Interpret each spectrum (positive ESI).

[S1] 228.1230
182.118 / 10000 "C10H16NO2+ (loss of CH2O2)", 114.055 / 5454 "C5H8NO2+", 183.121 / 1013, 126.055 / 857 "C6H8NO2+", 69.070 / 790 "C5H9+", 109.065 / 528 "C7H9O+", 167.071 / 392, 115.059 / 379, 70.066 / 310, 123.081 / 307, 91.891 / 261, 96.081 / 251, 135.081 / 250, 109.101 / 246, 81.070 / 227, 147.117 / 208, 228.123 / 202 "C11H18NO4+ (precursor)", 128.951 / 201, 165.128 / 198, 133.102 / 162, 163.965 / 159, 193.123 / 159, 111.044 / 157, 163.941 / 148, 113.060 / 147, 67.055 / 138, 93.070 / 136, 140.107 / 127, 87.044 / 120, 168.074 / 115, 169.086 / 115, 108.045 / 112, 137.096 / 111, 127.076 / 104, 105.070 / 103, 55.991 / 101
ID: Ion C11H18NO4+, likely [M+H]+ of C11H17NO4; structure open. Likely class: Carboxylic acids and derivatives. (p = 0.96). RT 3.1 min.
Ranked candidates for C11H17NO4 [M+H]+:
  2-(2,6-dioxopiperidin-1-yl)-4-methylpentanoic acid, CC(C)CC(C(=O)O)N1C(=O)CCCC1=O 14%
  2-(2,6-dioxopiperidin-1-yl)-3-methylpentanoic acid, CCC(C)C(C(=O)O)N1C(=O)CCCC1=O 14%
  2-(2,6-dioxopiperidin-1-yl)hexanoic acid, CCCCC(C(=O)O)N1C(=O)CCCC1=O 8%
  other 64%

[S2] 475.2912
229.155 / 10000 "C11H21N2O3+", 70.065 / 7217 "C4H8N+", 120.081 / 2042 "C8H10N+", 230.158 / 1390, 72.081 / 1224 "C4H10N+", 219.149 / 844 "C13H19N2O+", 307.129 / 322, 247.144 / 308, 290.102 / 265, 86.097 / 246, 250.144 / 219, 352.151 / 195, 130.086 / 182, 124.076 / 179, 91.892 / 176, 71.069 / 170, 445.231 / 168, 177.055 / 166, 180.102 / 157, 293.210 / 157, 303.171 / 156, 183.149 / 150, 363.921 / 149, 399.217 / 147, 147.113 / 145, 84.081 / 145, 232.958 / 134, 465.462 / 132, 354.717 / 127, 304.249 / 124, 307.990 / 124, 267.169 / 124, 138.837 / 120, 401.731 / 109, 147.139 / 106, 93.966 / 104
ID: Ion C25H39N4O5+, likely [M+H]+ of C25H38N4O5; structure open. Likely class: Polypeptides. (p = 0.99). RT 3.1 min.
Ranked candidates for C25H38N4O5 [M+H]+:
  CCC(C)C(NC(=O)C1CCCN1C(=O)C(Cc1ccccc1)NC(=O)C(N)C(C)C)C(=O)O (in silico) 8%
  CC(C)CC(NC(=O)C1CCCN1C(=O)C(Cc1ccccc1)NC(=O)C(N)C(C)C)C(=O)O (in silico) 7%
  other 85%

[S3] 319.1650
166.086 / 10000 "C9H12NO2+", 148.076 / 9385 "C9H10NO+", 194.081 / 4968 "C10H12NO3+", 273.159 / 2705 "C16H21N2O2+ (loss of CH2O2)", 301.154 / 1549 "C17H21N2O3+ (loss of H2O)", 167.089 / 1038, 149.079 / 875, 195.085 / 578, 274.163 / 560, 124.076 / 436 "C7H10NO+", 176.071 / 436 "C10H10NO2+", 231.149 / 428 "C14H19N2O+ (loss of C3H4O3)", 319.165 / 345 "C17H23N2O4+ (precursor)", 259.144 / 329, 302.158 / 309, 132.081 / 232, 291.170 / 229, 135.068 / 219, 106.065 / 193, 136.076 / 181, 149.084 / 180, 126.091 / 174, 178.086 / 173, 134.060 / 160, 283.144 / 159, 150.092 / 120, 138.091 / 112, 108.081 / 106
ID: Ion C17H23N2O4+, likely [M+H]+ of C17H22N2O4; structure open. (p = 0.96). RT 3.2 min.

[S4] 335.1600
257.128 / 10000 "C15H17N2O2+ (loss of C2H6O3)", 303.134 / 5771 "C16H19N2O4+ (loss of CH4O)", 258.132 / 1923, 285.123 / 1718 "C16H17N2O3+ (loss of CH6O2)", 304.137 / 1119, 229.133 / 847 "C14H17N2O+", 259.144 / 656 "C15H19N2O2+ (loss of C2H4O3)", 317.150 / 454 "C17H21N2O4+ (loss of H2O)", 286.126 / 373, 243.112 / 218, 214.123 / 181, 242.102 / 164, 284.111 / 155, 240.101 / 145, 230.137 / 123, 138.092 / 121, 212.107 / 119, 124.076 / 111, 228.090 / 103, 275.139 / 100
ID: Ion C17H23N2O5+, likely [M+H]+ of C17H22N2O5; structure open. (p = 0.98). RT 3.2 min.

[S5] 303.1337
180.102 / 10000 "C10H14NO2+", 124.076 / 2440 "C7H10NO+", 181.105 / 1052, 257.128 / 974 "C15H17N2O2+ (loss of CH2O2)", 285.123 / 900 "C16H17N2O3+ (loss of H2O)", 138.092 / 327, 243.113 / 284, 303.134 / 204 "C16H19N2O4+ (precursor)", 229.134 / 175, 125.079 / 172, 286.127 / 149, 258.132 / 147, 120.081 / 132, 258.112 / 108, 90.977 / 100
ID: Composition C16H19N2O4+; not identified further. (p = 0.99). RT 3.2 min.

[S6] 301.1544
180.102 / 10000 "C10H14NO2+", 148.076 / 8726 "C9H10NO+", 124.076 / 3315 "C7H10NO+", 273.160 / 1260 "C16H21N2O2+ (loss of CO)", 301.155 / 1000 "C17H21N2O3+ (precursor)", 255.113 / 813 "C15H15N2O2+ (loss of C2H6O)", 89.060 / 754, 188.071 / 710 "C11H10NO2+", 149.079 / 658, 285.124 / 480 "C16H17N2O3+ (loss of CH4)", 136.076 / 479 "C8H10NO+", 257.129 / 382, 132.081 / 361, 133.086 / 345, 146.060 / 340, 135.068 / 333, 267.123 / 320, 138.092 / 318, 259.145 / 290, 149.084 / 234, 177.079 / 215, 231.149 / 215, 274.164 / 213, 113.060 / 194, 267.158 / 175, 178.086 / 171, 111.080 / 169, 231.138 / 161, 179.095 / 157, 207.102 / 157, 96.081 / 153, 132.102 / 150, 91.891 / 148, 149.096 / 147, 133.065 / 145, 238.828 / 134
ID: Composition C17H21N2O3+; not identified further. (p = 0.97). RT 3.3 min.

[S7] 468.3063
110.071 / 10000 "C5H8N3+", 468.306 / 6724 "C24H42N3O6+ (precursor)", 156.077 / 5913 "C6H10N3O2+", 344.172 / 1650, 422.300 / 1472 "C23H40N3O4+ (loss of CH2O2)", 109.101 / 1039 "C8H13+", 112.087 / 853 "C5H10N3+", 95.060 / 704 "C5H7N2+", 67.054 / 690 "C5H7+", 111.075 / 448, 345.175 / 444, 157.080 / 416, 423.303 / 405, 69.070 / 342, 95.085 / 330, 345.144 / 327, 111.068 / 327, 145.101 / 325, 285.160 / 316, 119.085 / 312, 81.070 / 309, 52.034 / 308, 91.891 / 302, 85.065 / 285, 93.070 / 276, 123.117 / 258, 343.163 / 250, 277.216 / 249, 125.096 / 240, 98.995 / 234, 155.107 / 223, 121.101 / 211, 431.469 / 207, 83.085 / 207, 87.879 / 202, 55.055 / 195
ID: Ion C24H42N3O6+, likely [M+H]+ of C24H41N3O6; structure open. (p = 0.93). RT 3.3 min.

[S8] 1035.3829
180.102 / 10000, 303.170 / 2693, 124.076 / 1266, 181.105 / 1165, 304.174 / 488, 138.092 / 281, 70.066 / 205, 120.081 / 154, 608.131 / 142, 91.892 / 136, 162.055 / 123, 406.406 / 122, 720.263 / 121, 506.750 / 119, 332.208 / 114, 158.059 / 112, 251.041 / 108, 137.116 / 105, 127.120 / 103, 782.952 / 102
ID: Not annotated. RT 3.4 min.

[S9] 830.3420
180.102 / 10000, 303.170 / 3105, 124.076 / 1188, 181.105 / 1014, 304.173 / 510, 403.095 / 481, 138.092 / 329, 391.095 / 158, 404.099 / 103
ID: No annotation. RT 3.4 min.

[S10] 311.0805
311.081 / 10000 "C12H15N4O4S+ (precursor)", 156.077 / 6431 "C6H10N3O2+", 156.011 / 5962 "C6H6NO2S+", 108.044 / 2793 "C6H6NO+", 245.103 / 1649 "C12H13N4O2+ (loss of H2O2S)", 92.049 / 1255 "C6H6N+", 218.023 / 1094 "C6H8N3O4S+ (loss of C6H7N)", 155.069 / 470, 157.015 / 404, 157.080 / 403, 154.061 / 271 "C6H8N3O2+", 230.080 / 237, 173.058 / 219, 246.107 / 190, 68.050 / 177, 127.050 / 167 "C5H7N2O2+", 109.048 / 149, 158.007 / 132, 110.060 / 123 "C6H8NO+", 93.057 / 92, 236.034 / 88, 91.891 / 70, 219.026 / 70, 93.053 / 67
ID: C12H14N4O4S, seen as [M+H]+. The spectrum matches Sulfadimethoxine, COc1cc(NS(=O)(=O)c2ccc(N)cc2)nc(OC)n1 (MSI level 2). The spectrum does not separate it from Sulfadoxine (COc1ncnc(NS(=O)(=O)c2ccc(N)cc2)c1OC). Compound class: Benzene and substituted derivatives. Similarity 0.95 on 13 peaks. RT 3.4 min.

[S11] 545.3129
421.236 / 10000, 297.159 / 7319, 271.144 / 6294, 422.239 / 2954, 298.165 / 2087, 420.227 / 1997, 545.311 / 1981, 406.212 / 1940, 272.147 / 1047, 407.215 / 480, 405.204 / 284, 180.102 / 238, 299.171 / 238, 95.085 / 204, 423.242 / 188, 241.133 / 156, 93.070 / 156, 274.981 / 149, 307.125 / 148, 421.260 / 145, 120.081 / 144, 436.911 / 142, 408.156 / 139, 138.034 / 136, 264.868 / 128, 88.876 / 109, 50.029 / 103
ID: Not annotated. RT 3.5 min.

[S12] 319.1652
301.154 / 10000 "C17H21N2O3+ (loss of H2O)", 302.158 / 1781, 229.134 / 1254 "C14H17N2O+ (loss of C3H6O3)", 273.160 / 983 "C16H21N2O2+ (loss of CH2O2)", 289.155 / 894 "C16H21N2O3+ (loss of CH2O)", 99.044 / 500 "C5H7O2+", 123.081 / 499 "C8H11O+", 95.086 / 477 "C7H11+", 97.065 / 433 "C6H9O+", 219.138 / 408 "C14H19O2+", 107.086 / 311, 93.070 / 292, 166.086 / 287, 173.133 / 281, 81.070 / 271, 145.101 / 269, 165.091 / 254, 242.141 / 254, 148.076 / 241, 119.086 / 239, 121.101 / 235, 105.070 / 230, 137.097 / 193, 127.836 / 186, 109.101 / 185, 237.148 / 180, 210.862 / 176, 135.117 / 175, 109.065 / 172, 241.134 / 171, 115.076 / 170, 159.117 / 169, 125.096 / 165, 133.102 / 162, 57.034 / 156, 274.164 / 149
ID: Ion C17H23N2O4+, likely [M+H]+ of C17H22N2O4; structure open. (p = 0.94). RT 3.7 min.

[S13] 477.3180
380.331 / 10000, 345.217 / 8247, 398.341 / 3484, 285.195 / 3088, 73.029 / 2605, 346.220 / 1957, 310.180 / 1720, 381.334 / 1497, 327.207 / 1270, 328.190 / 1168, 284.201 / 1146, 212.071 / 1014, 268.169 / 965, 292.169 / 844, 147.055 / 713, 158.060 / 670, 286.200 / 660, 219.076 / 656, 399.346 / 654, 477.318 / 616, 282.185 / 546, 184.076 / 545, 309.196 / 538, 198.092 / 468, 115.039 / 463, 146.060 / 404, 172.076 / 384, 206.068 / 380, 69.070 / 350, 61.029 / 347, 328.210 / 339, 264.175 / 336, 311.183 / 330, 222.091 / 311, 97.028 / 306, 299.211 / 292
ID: Not annotated. RT 3.7 min.

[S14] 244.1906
226.180 / 10000 "C13H24NO2+ (loss of H2O)", 180.175 / 3250 "C12H22N+ (loss of CH2O2 + H2O)", 227.183 / 1661, 81.070 / 1595 "C6H9+", 208.170 / 1512 "C13H22NO+ (loss of 2 H2O)", 163.148 / 1238 "C12H19+ (loss of CH7NO3)", 95.086 / 967 "C7H11+", 83.086 / 861 "C6H11+", 107.086 / 837 "C8H11+", 181.159 / 689 "C12H21O+ (loss of CH5NO2)", 226.216 / 668, 121.101 / 603 "C9H13+", 97.101 / 568 "C7H13+", 109.101 / 561 "C8H13+", 198.186 / 560 "C12H24NO+ (loss of CH2O2)", 93.070 / 534 "C7H9+", 67.055 / 482 "C5H7+", 97.065 / 401 "C6H9O+", 69.070 / 359, 111.081 / 338, 181.178 / 333, 173.133 / 324, 125.096 / 317, 169.086 / 315, 100.076 / 302, 209.173 / 285, 123.117 / 281, 85.065 / 275, 99.080 / 266, 71.086 / 263, 131.086 / 263, 109.065 / 261, 96.081 / 251, 55.055 / 248, 110.097 / 248, 227.220 / 242
ID: Ion C13H26NO3+, likely [M+H]+ of C13H25NO3; structure open. Likely class: Fatty Acyls. (p = 0.97). RT 3.8 min.
Ranked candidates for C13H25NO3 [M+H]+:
  13-amino-13-oxotridecanoic acid, NC(=O)CCCCCCCCCCCC(=O)O (in silico) 21%
  other 79%

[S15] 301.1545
301.154 / 10000 "C17H21N2O3+ (precursor)", 273.160 / 1855 "C16H21N2O2+ (loss of CO)", 180.102 / 767 "C10H14NO2+", 89.060 / 606, 242.141 / 365 "C15H18N2O+•", 274.163 / 334, 241.133 / 316 "C15H17N2O+ (loss of C2H4O2)", 259.144 / 310 "C15H19N2O2+ (loss of C2H2O)", 214.146 / 303 "C14H18N2+•", 133.086 / 283, 283.174 / 226, 123.080 / 220 "C8H11O+", 257.129 / 215 "C15H17N2O2+ (loss of C2H4O)", 120.081 / 191 "C8H10N+", 257.165 / 147 "C16H21N2O+ (loss of CO2)", 97.065 / 138 "C6H9O+", 109.101 / 135 "C8H13+", 91.892 / 135, 188.165 / 130, 132.066 / 128 "C5H10NO3+", 213.103 / 123 "C13H13N2O+ (loss of C4H8O2)", 177.112 / 122, 149.096 / 120 "C10H13O+", 123.117 / 120 "C9H15+", 81.070 / 120 "C6H9+", 193.882 / 119, 147.878 / 116, 227.118 / 112 "C14H15N2O+ (loss of C3H6O2)", 95.085 / 111 "C7H11+", 184.025 / 111, 124.076 / 110 "C7H10NO+", 260.148 / 108, 90.977 / 108, 164.818 / 101, 87.998 / 100, 91.890 / 99
ID: Composition C17H21N2O3+; not identified further. (p = 0.94). RT 3.9 min.

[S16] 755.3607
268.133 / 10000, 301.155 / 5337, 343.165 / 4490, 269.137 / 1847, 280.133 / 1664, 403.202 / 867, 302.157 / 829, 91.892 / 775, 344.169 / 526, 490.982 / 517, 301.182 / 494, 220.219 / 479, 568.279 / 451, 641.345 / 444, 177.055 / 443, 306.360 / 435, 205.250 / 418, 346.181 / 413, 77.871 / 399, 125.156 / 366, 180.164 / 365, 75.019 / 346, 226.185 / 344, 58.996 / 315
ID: Unassigned. RT 3.9 min.

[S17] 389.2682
243.138 / 10000 "C16H19O2+", 353.247 / 9883 "C24H33O2+ (loss of 2 H2O)", 307.242 / 8296 "C23H31+ (loss of CH6O4)", 149.023 / 5308 "C8H5O3+", 335.237 / 3860 "C24H31O+ (loss of 3 H2O)", 197.133 / 2751 "C15H17+", 244.141 / 2440, 371.258 / 2397 "C24H35O3+ (loss of H2O)", 354.251 / 2368, 199.148 / 2181 "C15H19+", 145.101 / 2141 "C11H13+", 308.245 / 2052, 213.164 / 2046 "C16H21+", 159.117 / 1747 "C12H15+", 147.117 / 1746 "C11H15+", 109.101 / 1689 "C8H13+", 107.086 / 1493 "C8H11+", 225.164 / 1375 "C17H21+", 81.070 / 1318 "C6H9+", 95.085 / 1188 "C7H11+", 271.169 / 1176 "C18H23O2+", 245.154 / 1125 "C16H21O2+", 325.253 / 1108 "C23H33O+ (loss of CH2O2 + H2O)", 317.226 / 1094 "C24H29+ (loss of H8O4)", 93.070 / 1050 "C7H9+", 157.101 / 1041 "C12H13+", 161.132 / 1038 "C12H17+", 285.185 / 1036 "C19H25O2+", 105.070 / 1027 "C8H9+", 211.148 / 997 "C16H19+", 119.086 / 997 "C9H11+", 131.086 / 982 "C10H11+", 336.240 / 981, 133.101 / 979 "C10H13+", 185.133 / 965 "C14H17+", 209.132 / 949 "C16H17+"
ID: Composition C24H37O4+; not identified further. Likely class: Steroids and steroid derivatives. (p = 1.00). RT 4.1 min.

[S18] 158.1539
158.154 / 10000 "C9H20NO+ (precursor)", 102.091 / 3748 "C5H12NO+ (loss of C4H8)", 57.070 / 869 "C4H9+", 103.095 / 218, 116.107 / 109, 113.964 / 66, 106.992 / 64, 125.003 / 59, 58.074 / 50
ID: Ion C9H20NO+, likely [M+H]+ of C9H19NO; structure open. (p = 0.98). RT 4.1 min.

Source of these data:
Sample origin: Homo sapiens
MS platform: Q Exactive
Preparation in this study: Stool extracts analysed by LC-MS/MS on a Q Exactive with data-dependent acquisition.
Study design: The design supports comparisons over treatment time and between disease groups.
Clinical group: ulcerative colitis
Time: week 6
Material: feces
Dataset: Untargeted Metabolomics Samples UCSD
Accession: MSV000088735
